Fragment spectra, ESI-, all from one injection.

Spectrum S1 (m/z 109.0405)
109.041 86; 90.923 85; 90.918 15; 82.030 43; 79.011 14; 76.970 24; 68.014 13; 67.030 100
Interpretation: Likely formula C5H6N2O ([M-H]-, ion C5H5N2O-). Confidence 0.97. Retention 286 s. CE 40.
Candidates for C5H6N2O [M-H]-, with the chance of each: 1-Acetylimidazole, CC(=O)n1ccnc1 0.30; 1-acetylaziridine-2-carbonitrile, CC(=O)N1CC1C#N 0.10; N-[(Z)-2-cyanoethenyl]acetamide, CC(=O)NC=CC#N 0.07; N-(1-cyanoethenyl)acetamide, C=C(C#N)NC(C)=O 0.04; not listed 0.49
Annotated peaks: m/z 67.030 C3H3N2- loss of C2H2O; m/z 68.014 C3H2NO- loss of C2H3N; m/z 82.030 C4H4NO- loss of HCN; m/z 109.041 C5H5N2O- (precursor)

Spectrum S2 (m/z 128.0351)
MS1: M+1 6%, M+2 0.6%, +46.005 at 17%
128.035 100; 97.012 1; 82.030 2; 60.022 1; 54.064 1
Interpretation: The ion is C5H6NO3-. Confidence 1.00. Retention 283 s. CE 40.
Annotated peaks: m/z 82.030 C4H4NO- loss of CH2O2; m/z 128.035 C5H6NO3- (precursor)

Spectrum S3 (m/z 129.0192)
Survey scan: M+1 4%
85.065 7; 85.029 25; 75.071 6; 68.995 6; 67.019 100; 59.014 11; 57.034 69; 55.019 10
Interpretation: The ion is C5H5O4-. Confidence 1.00. Retention 282 s. CE 40.
Annotated peaks: m/z 55.019 C3H3O- loss of C2H2O3; m/z 57.034 C3H5O- loss of C2O3; m/z 59.014 C2H3O2- loss of C3H2O2; m/z 67.019 C4H3O- loss of CH2O3; m/z 85.029 C4H5O2- loss of CO2

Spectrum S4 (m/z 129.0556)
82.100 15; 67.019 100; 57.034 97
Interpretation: The ion is C6H9O3-. Confidence 0.99. Retention 286 s. CE 40.
Annotated peaks: m/z 57.034 C3H5O- loss of C3H4O2; m/z 67.019 C4H3O- loss of C2H6O2

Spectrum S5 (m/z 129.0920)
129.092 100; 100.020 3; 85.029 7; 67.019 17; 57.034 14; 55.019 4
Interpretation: Likely formula C7H14O2 ([M-H]-, ion C7H13O2-). Class: Fatty Acyls. Confidence 0.97. Retention 292 s. CE 40.
Annotated peaks: m/z 55.019 C3H3O- loss of C4H10O; m/z 57.034 C3H5O- loss of C4H8O; m/z 67.019 C4H3O- loss of C3H10O; m/z 85.029 C4H5O2- loss of C3H8; m/z 129.092 C7H13O2- (precursor)

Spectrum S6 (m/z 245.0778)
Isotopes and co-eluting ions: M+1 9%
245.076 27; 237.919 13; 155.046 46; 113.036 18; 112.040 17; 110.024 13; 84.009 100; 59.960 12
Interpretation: Likely formula C9H14N2O6 ([M-H]-, ion C9H13N2O6-). Confidence 0.86. Retention 302 s. CE 40.
Candidates for C9H14N2O6 [M-H]-, with the chance of each: 5,6-Dihydrouridine, O=C1CCN(C2OC(CO)C(O)C2O)C(=O)N1 0.15; O=C1CN(C2CC(O)C(CO)O2)C(=O)NC1O 0.05; not listed 0.80
Annotated peaks: m/z 84.009 C3H2NO2- loss of C6H11NO4; m/z 112.040 C5H6NO2- loss of C4H7NO4; m/z 113.036 C4H5N2O2- loss of C5H8O4; m/z 155.046 C6H7N2O3- loss of C3H6O3; m/z 245.076 C9H13N2O6- (precursor)

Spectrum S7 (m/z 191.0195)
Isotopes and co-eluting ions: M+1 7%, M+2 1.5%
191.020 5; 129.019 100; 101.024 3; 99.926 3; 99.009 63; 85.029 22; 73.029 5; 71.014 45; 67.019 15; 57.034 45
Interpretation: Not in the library, but it fragments like Hydroxycitric acid lactone (O=C1CC(O)(C(=O)O)C(C(=O)O)O1) offset by +2.0157 = +H2. Formula C6H8O7, [M-H]-. Likely change: two more hydrogens (a reduced form). The link is tentative. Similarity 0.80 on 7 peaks. Retention 297 s. CE 40.
Annotated peaks: m/z 57.034 C3H5O- loss of C3H2O6; m/z 71.014 C3H3O2- loss of C3H4O5; m/z 73.029 C3H5O2- loss of C3H2O5; m/z 85.029 C4H5O2- loss of C2H2O5; m/z 99.009 C4H3O3- loss of C2H4O4; m/z 101.024 C4H5O3- loss of C2H2O4; m/z 129.019 C5H5O4- loss of CH2O3; m/z 191.020 C6H7O7- (precursor)

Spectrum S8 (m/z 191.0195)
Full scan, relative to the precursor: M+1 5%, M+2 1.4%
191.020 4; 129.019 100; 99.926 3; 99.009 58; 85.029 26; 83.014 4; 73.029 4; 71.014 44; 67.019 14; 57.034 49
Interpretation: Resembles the [M-H]- spectrum of Hydroxycitric acid lactone (O=C1CC(O)(C(=O)O)C(C(=O)O)O1, m/z 189.0041); the precursor differs by +H2. So [M-H]- of C6H8O7. Suggests two more hydrogens (a reduced form). The link is tentative. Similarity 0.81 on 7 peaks. Retention 286 s. CE 40.
Annotated peaks: m/z 57.034 C3H5O- loss of C3H2O6; m/z 71.014 C3H3O2- loss of C3H4O5; m/z 73.029 C3H5O2- loss of C3H2O5; m/z 83.014 C4H3O2- loss of C2H4O5; m/z 85.029 C4H5O2- loss of C2H2O5; m/z 99.009 C4H3O3- loss of C2H4O4; m/z 129.019 C5H5O4- loss of CH2O3; m/z 191.020 C6H7O7- (precursor)

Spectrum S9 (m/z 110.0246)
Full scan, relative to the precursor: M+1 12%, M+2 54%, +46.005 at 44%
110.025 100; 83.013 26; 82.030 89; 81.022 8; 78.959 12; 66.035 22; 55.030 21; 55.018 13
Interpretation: The ion is C5H4NO2-. Confidence 1.00. Retention 285 s. CE 40.
Annotated peaks: m/z 55.018 C3H3O- loss of C2HNO; m/z 66.035 C4H4N- loss of CO2; m/z 82.030 C4H4NO- loss of CO; m/z 83.013 C4H3O2- loss of HCN; m/z 110.025 C5H4NO2- (precursor)

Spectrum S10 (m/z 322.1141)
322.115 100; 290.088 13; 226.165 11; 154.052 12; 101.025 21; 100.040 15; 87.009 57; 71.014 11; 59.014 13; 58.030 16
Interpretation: Likely formula C12H21NO9 ([M-H]-, ion C12H20NO9-). Class: Organooxygen compounds. Confidence 0.96. Retention 299 s. CE 40.
Candidates for C12H21NO9 [M-H]-, with the chance of each: COC1(C(=O)O)CC(O)C(NC(C)=O)C(C(O)C(O)CO)O1 0.24; COC(=O)C1(O)CC(O)C(NC(C)=O)C(C(O)C(O)CO)O1 0.06; COC(CO)C(O)C1OC(O)(C(=O)O)CC(O)C1NC(C)=O 0.04; COC(C(O)CO)C1OC(O)(C(=O)O)CC(O)C1NC(C)=O 0.04; not listed 0.62
Annotated peaks: m/z 58.030 C2H4NO-; m/z 59.014 C2H3O2-; m/z 71.014 C3H3O2-; m/z 87.009 C3H3O3-; m/z 100.040 C4H6NO2-; m/z 101.025 C4H5O3-; m/z 290.088 C11H16NO8- loss of CH4O; m/z 322.115 C12H20NO9- (precursor)

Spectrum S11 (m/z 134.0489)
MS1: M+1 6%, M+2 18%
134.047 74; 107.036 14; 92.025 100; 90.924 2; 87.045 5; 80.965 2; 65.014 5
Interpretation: The ion is C5H4N5-. Confidence 0.92. Retention 306 s. CE 40.
Annotated peaks: m/z 65.014 C3HN2- loss of C2H3N3; m/z 92.025 C4H2N3- loss of CH2N2; m/z 107.036 C4H3N4- loss of HCN; m/z 134.047 C5H4N5- (precursor)

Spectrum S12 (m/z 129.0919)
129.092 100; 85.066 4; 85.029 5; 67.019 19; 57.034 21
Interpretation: Likely formula C7H14O2 ([M-H]-, ion C7H13O2-). Class: Fatty Acyls. Confidence 0.98. Retention 282 s. CE 40.
Annotated peaks: m/z 57.034 C3H5O- loss of C4H8O; m/z 67.019 C4H3O- loss of C3H10O; m/z 85.029 C4H5O2- loss of C3H8; m/z 85.066 C5H9O- loss of C2H4O; m/z 129.092 C7H13O2- (precursor)

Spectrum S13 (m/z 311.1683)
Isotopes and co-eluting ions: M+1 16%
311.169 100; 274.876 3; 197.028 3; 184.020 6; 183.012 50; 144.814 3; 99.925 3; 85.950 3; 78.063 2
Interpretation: Likely formula C17H28O3S ([M-H]-, ion C17H27O3S-). Class: Benzene and substituted derivatives. Confidence 0.97. Retention 289 s. CE 40.
Candidates for C17H28O3S [M-H]-, with the chance of each: 4-undecan-3-ylbenzenesulfonic acid, CCCCCCCCC(CC)c1ccc(S(=O)(=O)O)cc1 0.13; 4-undecan-6-ylbenzenesulfonic acid, CCCCCC(CCCCC)c1ccc(S(=O)(=O)O)cc1 0.11; C11-LAS, CCCCCCC(CCCC)c1ccc(S(=O)(=O)O)cc1 0.07; 4-undecan-2-ylbenzenesulfonic acid, CCCCCCCCCC(C)c1ccc(S(=O)(=O)O)cc1 0.07; not listed 0.62
Annotated peaks: m/z 183.012 C8H7O3S- loss of C9H20; m/z 184.020 C8H8O3S-•; m/z 197.028 C9H9O3S- loss of C8H18; m/z 311.169 C17H27O3S- (precursor)

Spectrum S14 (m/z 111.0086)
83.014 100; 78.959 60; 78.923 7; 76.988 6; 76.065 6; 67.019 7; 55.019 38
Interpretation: Likely formula C5H4O3 ([M-H]-, ion C5H3O3-). Confidence 0.99. Retention 278 s. CE 40.
Candidates for C5H4O3 [M-H]-, with the chance of each: 3-hydroxy-2H-pyran-2-one, O=c1occcc1O 0.30; 5-hydroxyfuran-2-carbaldehyde, O=Cc1ccc(O)o1 0.11; 3-hydroxyfuran-2-carbaldehyde, O=Cc1occc1O 0.06; 5-hydroxypyran-2-one, O=c1ccc(O)co1 0.05; 5-hydroxycyclopent-3-ene-1,2-dione, O=C1C=CC(O)C1=O (in silico) 0.03; not listed 0.45
Annotated peaks: m/z 55.019 C3H3O- loss of C2O2; m/z 67.019 C4H3O- loss of CO2; m/z 83.014 C4H3O2- loss of CO

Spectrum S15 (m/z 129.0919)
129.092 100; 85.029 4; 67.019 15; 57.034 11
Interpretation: Likely formula C7H14O2 ([M-H]-, ion C7H13O2-). Class: Fatty Acyls. Confidence 0.98. Retention 303 s. CE 40.
Annotated peaks: m/z 57.034 C3H5O- loss of C4H8O; m/z 67.019 C4H3O- loss of C3H10O; m/z 85.029 C4H5O2- loss of C3H8; m/z 129.092 C7H13O2- (precursor)

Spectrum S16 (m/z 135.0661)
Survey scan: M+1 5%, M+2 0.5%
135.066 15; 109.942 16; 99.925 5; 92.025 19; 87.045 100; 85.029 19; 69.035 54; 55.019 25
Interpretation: The ion is C5H11O4-. Confidence 1.00. Retention 293 s. CE 40.
Annotated peaks: m/z 55.019 C3H3O- loss of C2H8O3; m/z 69.035 C4H5O- loss of CH6O3; m/z 85.029 C4H5O2- loss of CH6O2; m/z 87.045 C4H7O2- loss of CH4O2; m/z 135.066 C5H11O4- (precursor)

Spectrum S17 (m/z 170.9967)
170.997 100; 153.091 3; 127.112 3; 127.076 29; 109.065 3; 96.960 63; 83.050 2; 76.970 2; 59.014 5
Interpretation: The ion is C3H7O6S-. Class: Organic sulfuric acids and derivatives. Confidence 0.91. Retention 277 s. CE 40.
Annotated peaks: m/z 59.014 C2H3O2- loss of CH4O4S; m/z 96.960 HO4S- loss of C3H6O2; m/z 170.997 C3H7O6S- (precursor)

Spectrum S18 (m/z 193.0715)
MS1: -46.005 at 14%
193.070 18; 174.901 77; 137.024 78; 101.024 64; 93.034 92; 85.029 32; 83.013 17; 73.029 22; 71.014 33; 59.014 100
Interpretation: The ion is C7H13O6-. Class: Organooxygen compounds. Confidence 1.00. Retention 301 s. CE 40.
Annotated peaks: m/z 59.014 C2H3O2- loss of C5H10O4; m/z 71.014 C3H3O2- loss of C4H10O4; m/z 73.029 C3H5O2- loss of C4H8O4; m/z 83.013 C4H3O2- loss of C3H10O4; m/z 85.029 C4H5O2- loss of C3H8O4; m/z 93.034 C6H5O- loss of CH8O5; m/z 101.024 C4H5O3- loss of C3H8O3; m/z 193.070 C7H13O6- (precursor)

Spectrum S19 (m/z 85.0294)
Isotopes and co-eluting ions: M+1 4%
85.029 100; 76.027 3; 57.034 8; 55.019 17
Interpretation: Likely formula C4H6O2 ([M-H]-, ion C4H5O2-). Confidence 0.91. Retention 305 s. CE 40.
Candidates for C4H6O2 [M-H]-, with the chance of each: Cyclopropane carboxylic acid, O=C(O)C1CC1 0.32; 3-methyl-2H-oxet-4-ol, CC1=C(O)OC1 0.05; not listed 0.63
Annotated peaks: m/z 55.019 C3H3O- loss of CH2O; m/z 57.034 C3H5O- loss of CO; m/z 85.029 C4H5O2- (precursor)

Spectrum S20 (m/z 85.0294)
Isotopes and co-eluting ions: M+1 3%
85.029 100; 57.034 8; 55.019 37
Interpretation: Likely formula C4H6O2 ([M-H]-, ion C4H5O2-). Confidence 0.99. Retention 282 s. CE 40.
Candidates for C4H6O2 [M-H]-, with the chance of each: Methacrylic acid, C=C(C)C(=O)O 0.12; 1,4-Butynediol, OCC#CCO 0.12; Crotonic acid, CC=CC(=O)O 0.12; buta-2,3-diene-1,2-diol, C=C=C(O)CO 0.07; Cyclopropane carboxylic acid, O=C(O)C1CC1 0.05; not listed 0.52
Annotated peaks: m/z 55.019 C3H3O- loss of CH2O; m/z 57.034 C3H5O- loss of CO; m/z 85.029 C4H5O2- (precursor)

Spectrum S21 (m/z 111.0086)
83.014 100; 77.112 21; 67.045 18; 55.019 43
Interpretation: Likely formula C5H4O3 ([M-H]-, ion C5H3O3-). Confidence 0.96. Retention 289 s. CE 40.
Candidates for C5H4O3 [M-H]-, with the chance of each: 3-hydroxy-2H-pyran-2-one, O=c1occcc1O 0.38; 3-Hydroxy-4H-pyran-4-one, O=c1ccocc1O 0.12; 4-hydroxyfuran-3-carbaldehyde, O=Cc1cocc1O 0.07; not listed 0.43
Annotated peaks: m/z 55.019 C3H3O- loss of C2O2; m/z 83.014 C4H3O2- loss of CO

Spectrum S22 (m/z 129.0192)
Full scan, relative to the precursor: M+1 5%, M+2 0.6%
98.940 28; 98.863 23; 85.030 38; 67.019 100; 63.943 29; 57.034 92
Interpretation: The ion is C5H5O4-. Confidence 1.00. Retention 300 s. CE 40.
Annotated peaks: m/z 57.034 C3H5O- loss of C2O3; m/z 67.019 C4H3O- loss of CH2O3; m/z 85.030 C4H5O2- loss of CO2

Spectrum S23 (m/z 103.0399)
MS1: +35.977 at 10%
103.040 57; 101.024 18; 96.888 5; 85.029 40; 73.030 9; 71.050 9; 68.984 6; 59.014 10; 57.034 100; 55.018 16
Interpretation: The ion is C4H7O3-. Confidence 1.00. Retention 278 s. CE 40.
Annotated peaks: m/z 55.018 C3H3O- loss of CH4O2; m/z 57.034 C3H5O- loss of CH2O2; m/z 59.014 C2H3O2- loss of C2H4O; m/z 73.030 C3H5O2- loss of CH2O; m/z 85.029 C4H5O2- loss of H2O; m/z 103.040 C4H7O3- (precursor)

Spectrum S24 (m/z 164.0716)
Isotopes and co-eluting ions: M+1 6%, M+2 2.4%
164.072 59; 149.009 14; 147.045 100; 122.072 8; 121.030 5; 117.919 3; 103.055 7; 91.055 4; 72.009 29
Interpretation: C9H11NO2, seen as [M-H]-; assigned to Phenylalanine, NC(Cc1ccccc1)C(=O)O. Class: Carboxylic acids and derivatives. Confidence 0.96. Retention 301 s. CE 40.
Candidates for C9H11NO2 [M-H]-, with the chance of each: Phenylalanine, NC(Cc1ccccc1)C(=O)O 0.96; not listed 0.04
Annotated peaks: m/z 72.009 C2H2NO2- loss of C7H8; m/z 103.055 C8H7- loss of CH3NO2; m/z 121.030 C7H5O2- loss of C2H5N; m/z 147.045 C9H7O2- loss of NH3; m/z 164.072 C9H10NO2- (precursor)

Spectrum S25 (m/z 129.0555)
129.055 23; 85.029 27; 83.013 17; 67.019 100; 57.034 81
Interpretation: The ion is C6H9O3-. Confidence 1.00. Retention 297 s. CE 40.
Annotated peaks: m/z 57.034 C3H5O- loss of C3H4O2; m/z 67.019 C4H3O- loss of C2H6O2; m/z 83.013 C4H3O2- loss of C2H6O; m/z 85.029 C4H5O2- loss of C2H4O; m/z 129.055 C6H9O3- (precursor)

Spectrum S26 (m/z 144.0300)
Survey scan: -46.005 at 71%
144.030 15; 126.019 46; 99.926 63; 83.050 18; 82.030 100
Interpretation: The ion is C5H6NO4-. Confidence 0.97. Retention 285 s. CE 40.
Annotated peaks: m/z 82.030 C4H4NO- loss of CH2O3; m/z 126.019 C5H4NO3- loss of H2O; m/z 144.030 C5H6NO4- (precursor)

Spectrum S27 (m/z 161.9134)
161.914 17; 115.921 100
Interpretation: Unknown. Retention 304 s. CE 40.

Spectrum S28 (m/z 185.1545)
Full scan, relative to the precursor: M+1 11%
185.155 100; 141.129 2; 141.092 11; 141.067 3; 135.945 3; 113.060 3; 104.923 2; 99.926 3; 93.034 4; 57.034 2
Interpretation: The ion is C11H21O2-. Confidence 0.95. Retention 288 s. CE 40.
Annotated peaks: m/z 57.034 C3H5O- loss of C8H16O; m/z 113.060 C6H9O2- loss of C5H12; m/z 141.092 C8H13O2- loss of C3H8; m/z 141.129 C9H17O- loss of C2H4O; m/z 185.155 C11H21O2- (precursor)

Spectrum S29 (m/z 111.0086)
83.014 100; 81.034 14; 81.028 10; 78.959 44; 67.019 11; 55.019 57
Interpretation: Likely formula C5H4O3 ([M-H]-, ion C5H3O3-). Confidence 0.98. Retention 300 s. CE 40.
Candidates for C5H4O3 [M-H]-, with the chance of each: 3-hydroxy-2H-pyran-2-one, O=c1occcc1O 0.30; 5-hydroxyfuran-2-carbaldehyde, O=Cc1ccc(O)o1 0.11; 3-hydroxyfuran-2-carbaldehyde, O=Cc1occc1O 0.06; 5-hydroxypyran-2-one, O=c1ccc(O)co1 0.05; 5-hydroxycyclopent-3-ene-1,2-dione, O=C1C=CC(O)C1=O (in silico) 0.03; not listed 0.45
Annotated peaks: m/z 55.019 C3H3O- loss of C2O2; m/z 67.019 C4H3O- loss of CO2; m/z 83.014 C4H3O2- loss of CO

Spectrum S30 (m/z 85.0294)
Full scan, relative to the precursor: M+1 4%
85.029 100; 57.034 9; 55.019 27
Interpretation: Likely formula C4H6O2 ([M-H]-, ion C4H5O2-). Confidence 0.99. Retention 293 s. CE 40.
Candidates for C4H6O2 [M-H]-, with the chance of each: Methacrylic acid, C=C(C)C(=O)O 0.12; 1,4-Butynediol, OCC#CCO 0.12; Crotonic acid, CC=CC(=O)O 0.12; buta-2,3-diene-1,2-diol, C=C=C(O)CO 0.07; Cyclopropane carboxylic acid, O=C(O)C1CC1 0.05; not listed 0.52
Annotated peaks: m/z 55.019 C3H3O- loss of CH2O; m/z 57.034 C3H5O- loss of CO; m/z 85.029 C4H5O2- (precursor)

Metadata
Mass spectrometer: Thermo Q Exactive HF-X Orbitrap
Preparation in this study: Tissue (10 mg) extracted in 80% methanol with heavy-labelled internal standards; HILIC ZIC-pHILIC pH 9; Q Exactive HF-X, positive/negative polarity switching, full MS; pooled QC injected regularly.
Sample: run type: pooled QC; method: data-dependent MS/MS, negative mode; chromatography: HILIC; SeQuant ZIC- pHILIC (150 x 2.1mm,5um); material: Brain
Study: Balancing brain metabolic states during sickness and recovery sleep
